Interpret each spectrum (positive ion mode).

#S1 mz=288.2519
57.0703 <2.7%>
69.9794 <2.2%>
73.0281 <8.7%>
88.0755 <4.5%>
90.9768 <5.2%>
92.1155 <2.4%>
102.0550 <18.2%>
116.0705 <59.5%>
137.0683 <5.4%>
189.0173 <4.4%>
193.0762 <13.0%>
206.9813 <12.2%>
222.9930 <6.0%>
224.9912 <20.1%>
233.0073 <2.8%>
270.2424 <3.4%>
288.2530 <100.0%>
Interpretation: Likely formula C16H33NO3 ([M+H]+, ion C16H34NO3+). Class: Carboxylic acids and derivatives. (p = 0.91). Observed at 5.9 min.
Peaks:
57.0703 C4H9+
73.0281 C3H5O2+
88.0755 C4H10NO+
102.0550 C4H8NO2+ loss of C12H26O
116.0705 C5H10NO2+ loss of C11H24O
270.2424 C16H32NO2+ loss of H2O
288.2530 precursor
Structure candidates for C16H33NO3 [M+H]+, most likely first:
2-(dodecylamino)-3-hydroxybutanoic acid, CCCCCCCCCCCCNC(C(=O)O)C(C)O 11%
Lauryl diethanolamide, CCCCCCCCCCCC(=O)N(CCO)CCO 8%
something else 81%

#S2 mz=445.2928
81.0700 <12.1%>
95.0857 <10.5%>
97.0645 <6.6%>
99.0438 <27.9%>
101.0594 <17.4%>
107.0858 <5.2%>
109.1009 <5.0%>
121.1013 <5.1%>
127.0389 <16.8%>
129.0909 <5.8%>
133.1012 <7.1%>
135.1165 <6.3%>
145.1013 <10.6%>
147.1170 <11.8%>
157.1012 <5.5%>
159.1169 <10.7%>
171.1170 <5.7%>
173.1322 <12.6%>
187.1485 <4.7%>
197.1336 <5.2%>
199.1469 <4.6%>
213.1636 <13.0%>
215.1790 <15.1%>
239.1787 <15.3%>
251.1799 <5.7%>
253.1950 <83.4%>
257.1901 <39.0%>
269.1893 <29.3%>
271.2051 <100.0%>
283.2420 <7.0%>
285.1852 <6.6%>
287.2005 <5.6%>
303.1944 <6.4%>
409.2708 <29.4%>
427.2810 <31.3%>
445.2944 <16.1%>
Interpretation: Ion formula C27H41O5+; adduct and structure open. Class: Steroids and steroid derivatives. (p = 1.00). Observed at 5.9 min.
Peaks:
81.0700 C6H9+
95.0857 C7H11+
97.0645 C6H9O+
99.0438 C5H7O2+
101.0594 C5H9O2+
107.0858 C8H11+
109.1009 C8H13+
121.1013 C9H13+
127.0389 C6H7O3+
129.0909 C7H13O2+
133.1012 C10H13+
135.1165 C10H15+
145.1013 C11H13+
147.1170 C11H15+
157.1012 C12H13+
159.1169 C12H15+
171.1170 C13H15+
173.1322 C13H17+
187.1485 C14H19+
213.1636 C16H21+
215.1790 C16H23+
239.1787 C18H23+
251.1799 C19H23+ loss of C8H18O5
253.1950 C19H25+ loss of C8H16O5
257.1901 C18H25O+ loss of C9H16O4
269.1893 C19H25O+ loss of C8H16O4
271.2051 C19H27O+ loss of C8H14O4
283.2420 C21H31+ loss of C6H10O5
285.1852 C19H25O2+ loss of C8H16O3
287.2005 C19H27O2+ loss of C8H14O3
303.1944 C19H27O3+ loss of C8H14O2
445.2944 precursor

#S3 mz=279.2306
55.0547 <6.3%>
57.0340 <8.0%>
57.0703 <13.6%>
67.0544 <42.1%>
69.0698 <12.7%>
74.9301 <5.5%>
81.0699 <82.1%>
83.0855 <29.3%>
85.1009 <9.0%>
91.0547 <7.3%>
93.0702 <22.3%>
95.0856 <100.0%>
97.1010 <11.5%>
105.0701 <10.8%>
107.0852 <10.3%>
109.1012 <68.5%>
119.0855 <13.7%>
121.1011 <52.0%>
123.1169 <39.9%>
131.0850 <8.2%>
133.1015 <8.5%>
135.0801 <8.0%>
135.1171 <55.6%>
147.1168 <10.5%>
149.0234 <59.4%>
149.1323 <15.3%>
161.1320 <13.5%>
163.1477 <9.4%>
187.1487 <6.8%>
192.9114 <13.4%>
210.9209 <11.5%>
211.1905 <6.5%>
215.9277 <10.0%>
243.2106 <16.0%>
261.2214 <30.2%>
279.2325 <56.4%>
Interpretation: Ion formula C18H31O2+; adduct and structure open. Class: Fatty Acyls. (p = 1.00). Observed at 6.0 min.
Peaks:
55.0547 C4H7+
57.0340 C3H5O+
57.0703 C4H9+
67.0544 C5H7+
69.0698 C5H9+
81.0699 C6H9+ loss of C12H22O2
83.0855 C6H11+ loss of C12H20O2
85.1009 C6H13+ loss of C12H18O2
91.0547 C7H7+ loss of C11H24O2
93.0702 C7H9+ loss of C11H22O2
95.0856 C7H11+ loss of C11H20O2
97.1010 C7H13+ loss of C11H18O2
105.0701 C8H9+ loss of C10H22O2
107.0852 C8H11+ loss of C10H20O2
109.1012 C8H13+ loss of C10H18O2
119.0855 C9H11+ loss of C9H20O2
121.1011 C9H13+ loss of C9H18O2
123.1169 C9H15+ loss of C9H16O2
131.0850 C10H11+ loss of C8H20O2
133.1015 C10H13+ loss of C8H18O2
135.0801 C9H11O+ loss of C9H20O
135.1171 C10H15+ loss of C8H16O2
147.1168 C11H15+ loss of C7H16O2
149.1323 C11H17+ loss of C7H14O2
161.1320 C12H17+ loss of C6H14O2
163.1477 C12H19+ loss of C6H12O2
243.2106 C18H27+ loss of 2 H2O
261.2214 C18H29O+ loss of H2O
279.2325 precursor

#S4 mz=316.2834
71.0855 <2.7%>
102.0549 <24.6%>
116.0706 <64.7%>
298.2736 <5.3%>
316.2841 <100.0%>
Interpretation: Ion formula C18H38NO3+; adduct and structure open. (p = 1.00). Observed at 6.0 min.
Peaks:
71.0855 C5H11+
102.0549 C4H8NO2+
116.0706 C5H10NO2+
298.2736 C18H36NO2+ loss of H2O
316.2841 precursor

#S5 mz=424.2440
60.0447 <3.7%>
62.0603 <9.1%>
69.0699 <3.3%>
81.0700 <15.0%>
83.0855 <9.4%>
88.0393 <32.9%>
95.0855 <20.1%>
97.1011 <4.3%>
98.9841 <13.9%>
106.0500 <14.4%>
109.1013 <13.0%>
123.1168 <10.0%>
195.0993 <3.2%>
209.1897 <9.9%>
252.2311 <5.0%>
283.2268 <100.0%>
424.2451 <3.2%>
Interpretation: Level 3: LPE 14:1 | C19H38NO7P | [M+H]+. Observed at 6.1 min.
Peaks:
62.0603 C2H8NO+
81.0700 C6H9+
83.0855 C6H11+
88.0393 C3H6NO2+
95.0855 C7H11+
97.1011 C7H13+
98.9841 H4O4P+
106.0500 C3H8NO3+
109.1013 C8H13+
123.1168 C9H15+
209.1897 C14H25O+
252.2311 C16H30NO+ loss of C3H9O6P
283.2268 C17H31O3+ loss of C2H8NO4P
424.2451 precursor

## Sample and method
Organism: Equus quagga boehmi
Instrument: Q Exactive
Study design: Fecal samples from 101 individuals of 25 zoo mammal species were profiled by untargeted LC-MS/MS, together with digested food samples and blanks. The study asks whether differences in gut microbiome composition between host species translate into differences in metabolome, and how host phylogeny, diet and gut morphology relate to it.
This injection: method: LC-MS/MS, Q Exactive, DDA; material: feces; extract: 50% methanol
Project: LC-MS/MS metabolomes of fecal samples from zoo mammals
Tags: Feces
Repository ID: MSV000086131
